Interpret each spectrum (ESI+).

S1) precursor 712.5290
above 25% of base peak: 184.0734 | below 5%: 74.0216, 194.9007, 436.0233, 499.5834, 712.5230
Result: Lipid: PC O-32:4 (C40H74NO7P, [M+H]+). Sum composition; the individual chains are not resolved.
Peak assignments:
  184.0734 C5H15NO4P+
  712.5230 precursor

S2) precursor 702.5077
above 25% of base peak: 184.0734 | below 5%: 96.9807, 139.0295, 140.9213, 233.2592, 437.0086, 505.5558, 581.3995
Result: Lipid: PC 30:2 (C38H72NO8P, [M+H]+). Only the total of carbons and double bonds is known.
Peak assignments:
  184.0734 C5H15NO4P+

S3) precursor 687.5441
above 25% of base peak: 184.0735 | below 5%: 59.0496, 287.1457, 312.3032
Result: SM 33:2;O2, C38H75N2O6P, [M+H]+; sphingomyelin by its class-specific fragments.
Peak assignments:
  184.0735 C5H15NO4P+

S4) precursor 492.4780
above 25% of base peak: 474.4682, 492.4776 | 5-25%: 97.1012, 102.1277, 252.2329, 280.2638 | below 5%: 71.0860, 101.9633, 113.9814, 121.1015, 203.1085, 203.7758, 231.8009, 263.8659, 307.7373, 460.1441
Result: Ion formula probably C32H62NO2+. Confidence 0.79.
Peak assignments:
  97.1012 C7H13+
  102.1277 C6H16N+
  121.1015 C9H13+
  252.2329 C16H30NO+
  280.2638 C18H34NO+
  474.4682 C32H60NO+ loss of H2O
  492.4776 precursor

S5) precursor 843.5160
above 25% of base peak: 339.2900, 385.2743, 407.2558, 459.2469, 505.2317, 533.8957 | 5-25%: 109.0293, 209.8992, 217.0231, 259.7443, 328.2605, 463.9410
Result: Likely formula C46H77O10P ([M+Na]+, ion C46H77NaO10P+). Class: Glycerophospholipids. Confidence 0.93.
Peak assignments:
  109.0293 C6H5O2+
  217.0231 C6H11NaO5P+
  339.2900 C21H39O3+
  385.2743 C25H37O3+
  505.2317 C25H39NaO7P+

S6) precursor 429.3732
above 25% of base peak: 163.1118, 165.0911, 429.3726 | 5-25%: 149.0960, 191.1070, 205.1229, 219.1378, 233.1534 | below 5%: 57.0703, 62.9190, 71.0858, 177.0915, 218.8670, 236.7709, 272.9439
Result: Ion formula C29H49O2+; adduct and structure open. Class: Prenol lipids. Confidence 0.98.
Peak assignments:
  71.0858 C5H11+
  149.0960 C10H13O+
  163.1118 C11H15O+
  165.0911 C10H13O2+
  177.0915 C11H13O2+
  191.1070 C12H15O2+
  205.1229 C13H17O2+
  219.1378 C14H19O2+
  233.1534 C15H21O2+
  429.3726 precursor

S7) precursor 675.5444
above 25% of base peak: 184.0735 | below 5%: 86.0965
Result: Likely formula C37H75N2O6P ([M+H]+, ion C37H76N2O6P+). Confidence 0.95.
Peak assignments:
  184.0735 C5H15NO4P+

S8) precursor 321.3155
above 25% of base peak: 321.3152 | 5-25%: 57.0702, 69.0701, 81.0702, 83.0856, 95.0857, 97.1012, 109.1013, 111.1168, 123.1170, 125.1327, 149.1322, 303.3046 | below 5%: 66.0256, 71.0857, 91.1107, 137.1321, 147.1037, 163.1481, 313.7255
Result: Ion formula C22H41O+; adduct and structure open. Class: Fatty Acyls. Confidence 1.00.
Peak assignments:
  57.0702 C4H9+
  69.0701 C5H9+
  71.0857 C5H11+
  81.0702 C6H9+
  83.0856 C6H11+
  95.0857 C7H11+
  97.1012 C7H13+
  109.1013 C8H13+
  111.1168 C8H15+
  123.1170 C9H15+
  125.1327 C9H17+
  137.1321 C10H17+
  149.1322 C11H17+
  163.1481 C12H19+
  303.3046 C22H39+ loss of H2O
  321.3152 precursor

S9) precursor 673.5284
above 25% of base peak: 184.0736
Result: Level 3: SM 32:2;O2 | C37H73N2O6P | [M+H]+. Sum composition; the individual chains are not resolved.
Peak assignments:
  184.0736 C5H15NO4P+

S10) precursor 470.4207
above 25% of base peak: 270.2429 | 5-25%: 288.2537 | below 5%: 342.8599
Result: Ion formula C28H56NO4+; adduct and structure open. Confidence 0.98.
Peak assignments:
  270.2429 C16H32NO2+
  288.2537 C16H34NO3+

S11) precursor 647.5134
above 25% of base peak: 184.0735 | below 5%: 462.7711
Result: SM 30:1;O2, C35H71N2O6P, [M+H]+; sphingomyelin by its class-specific fragments. Only the total of carbons and double bonds is known.
Peak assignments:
  184.0735 C5H15NO4P+

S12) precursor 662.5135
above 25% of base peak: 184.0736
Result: Lipid: PC O-28:1 (C36H72NO7P, [M+H]+). Only the total of carbons and double bonds is known.
Peak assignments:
  184.0736 C5H15NO4P+

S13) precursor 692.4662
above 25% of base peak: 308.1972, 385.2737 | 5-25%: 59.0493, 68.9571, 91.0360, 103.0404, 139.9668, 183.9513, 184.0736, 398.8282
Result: Ion formula C39H67NO7P+; adduct and structure open. Class: Glycerophospholipids. Confidence 0.97.
Peak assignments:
  59.0493 C3H7O+
  184.0736 C5H15NO4P+
  385.2737 C25H37O3+

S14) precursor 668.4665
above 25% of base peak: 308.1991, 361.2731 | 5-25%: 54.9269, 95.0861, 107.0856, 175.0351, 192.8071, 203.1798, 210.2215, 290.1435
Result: Ion formula C37H67NO7P+; adduct and structure open. Class: Glycerophospholipids. Confidence 1.00.
Peak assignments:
  95.0861 C7H11+
  107.0856 C8H11+
  203.1798 C15H23+
  210.2215 C14H28N+
  308.1991 C14H31NO4P+
  361.2731 C23H37O3+

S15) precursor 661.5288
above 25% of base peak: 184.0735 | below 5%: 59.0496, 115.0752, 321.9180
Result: Lipid: SM 31:1;O2 (C36H73N2O6P, [M+H]+).
Peak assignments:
  184.0735 C5H15NO4P+

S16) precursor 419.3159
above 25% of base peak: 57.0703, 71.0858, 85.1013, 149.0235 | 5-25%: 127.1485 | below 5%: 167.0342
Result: Ion C26H43O4+; neutral C26H42O4, RDBE 6; structure open.
Peak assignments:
  57.0703 C4H9+
  71.0858 C5H11+
  85.1013 C6H13+
  127.1485 C9H19+
  149.0235 C8H5O3+

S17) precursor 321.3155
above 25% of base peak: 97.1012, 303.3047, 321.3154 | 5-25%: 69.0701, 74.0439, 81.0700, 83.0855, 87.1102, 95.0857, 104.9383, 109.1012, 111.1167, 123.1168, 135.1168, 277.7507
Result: Ion formula C22H41O+; adduct and structure open. Confidence 0.99.
Peak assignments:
  69.0701 C5H9+
  81.0700 C6H9+
  83.0855 C6H11+
  95.0857 C7H11+
  97.1012 C7H13+
  109.1012 C8H13+
  111.1167 C8H15+
  123.1168 C9H15+
  135.1168 C10H15+
  303.3047 C22H39+ loss of H2O
  321.3154 precursor

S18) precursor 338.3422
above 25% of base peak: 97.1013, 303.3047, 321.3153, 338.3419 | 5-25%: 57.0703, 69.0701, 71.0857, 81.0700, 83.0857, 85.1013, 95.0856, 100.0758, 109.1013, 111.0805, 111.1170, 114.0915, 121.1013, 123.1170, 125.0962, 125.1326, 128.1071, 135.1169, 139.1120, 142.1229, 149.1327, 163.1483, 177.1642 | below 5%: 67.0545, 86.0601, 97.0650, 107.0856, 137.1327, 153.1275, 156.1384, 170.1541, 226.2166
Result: Lipid FA 22:1 amide (C22H43NO, [M+H]+), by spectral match. Double-bond position and branching are not determined. Compound class: fatty acid amide.
Peak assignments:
  57.0703 C4H9+
  67.0545 C5H7+
  69.0701 C5H9+
  71.0857 C5H11+
  81.0700 C6H9+
  83.0857 C6H11+
  85.1013 C6H13+
  86.0601 C4H8NO+
  95.0856 C7H11+
  97.0650 C6H9O+
  97.1013 C7H13+
  100.0758 C5H10NO+
  107.0856 C8H11+
  109.1013 C8H13+
  111.0805 C7H11O+
  111.1170 C8H15+
  114.0915 C6H12NO+
  121.1013 C9H13+
  123.1170 C9H15+
  125.0962 C8H13O+
  125.1326 C9H17+
  128.1071 C7H14NO+
  135.1169 C10H15+
  137.1327 C10H17+
  139.1120 C9H15O+
  142.1229 C8H16NO+
  149.1327 C11H17+
  156.1384 C9H18NO+
  163.1483 C12H19+
  170.1541 C10H20NO+
  177.1642 C13H21+
  226.2166 C14H28NO+
  303.3047 C22H39+ loss of H2O + NH3
  321.3153 C22H41O+ loss of NH3
  338.3419 precursor

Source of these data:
Source: Homo sapiens
Acquired on: Thermo Q Exactive Orbitrap
This injection: material: LNCaP AI cells; strain: LNCaP AI; method: positive polarity, reversed-phase C18; extract: butanol-methanol (1:1); chromatography: Reversed phase; Acquity CSH C18 (100 x 2.1mm, 1.7um)
Study: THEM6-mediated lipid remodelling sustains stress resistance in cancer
